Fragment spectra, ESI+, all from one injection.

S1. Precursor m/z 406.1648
136.0510 : 12 [C6H6N3O+] / 164.0456 : 17 [C7H6N3O2+] / 164.0819 : 13 [C8H10N3O+] / 169.0860 : 6 / 182.0565 : 10 [C7H8N3O3+] / 192.0772 : 48 [C9H10N3O2+] / 210.0876 : 86 [C9H12N3O3+] / 211.0912 : 8 / 314.0095 : 6 / 406.1647 : 100 [precursor]
ID: Likely formula C19H24ClN5O3 ([M+H]+, ion C19H25ClN5O3+). (p = 0.96). Eluted at 2.9 min.
Possible structures for C19H24ClN5O3 [M+H]+ (probability): O=c1n(CCCN2CCN(c3cccc(Cl)c3)CC2)nc2n1C=CC(O)C2O 0.12; none of these 0.88

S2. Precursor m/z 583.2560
79.9550 : 6 / 91.8915 : 14 / 93.8952 : 6 / 148.1555 : 6 / 211.2212 : 6 / 265.9142 : 7 / 297.1237 : 100 [C17H17N2O3+] / 298.1269 : 18 / 529.8215 : 8 / 583.2556 : 12 [precursor]
ID: The ion is C33H35N4O6+. (p = 0.92). Eluted at 4.3 min.

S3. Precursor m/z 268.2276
67.0547 : 20 [C5H7+] / 69.0703 : 30 [C5H9+] / 81.0702 : 42 [C6H9+] / 83.0858 : 29 [C6H11+] / 95.0857 : 56 [C7H11+] / 97.1013 : 19 [C7H13+] / 109.1015 : 44 [C8H13+] / 121.1015 : 19 [C9H13+] / 135.1173 : 19 [C10H15+] / 251.2009 : 100 [C16H27O2+ (NH3 lost)]
ID: The ion is C16H30NO2+. (p = 0.98). Eluted at 4.6 min.

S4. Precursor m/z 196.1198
89.0599 : 56 / 112.0872 : 42 [C5H10N3+ (C3H4N2O lost)] / 113.0824 : 100 [C4H9N4+ (C4H5NO lost)] / 137.0826 : 63 [C6H9N4+ (C2H5NO lost)] / 151.0980 : 57 [C7H11N4+ (CH3NO lost)] / 153.1388 : 75 / 154.1091 : 69 [C6H12N5+ (C2H2O lost)] / 155.0929 : 83 [C6H11N4O+ (C2H3N lost)] / 178.1091 : 57 [C8H12N5+ (H2O lost)] / 179.0929 : 62 [C8H11N4O+ (NH3 lost)]
ID: The ion is C8H14N5O+. (p = 0.98). Eluted at 7.4 min.

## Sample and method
Organism or sample type: Homo sapiens
MS platform: Q Exactive
Run details: material: serum
Study: U19 T1000 Serum Untargeted Metabolomics
Repository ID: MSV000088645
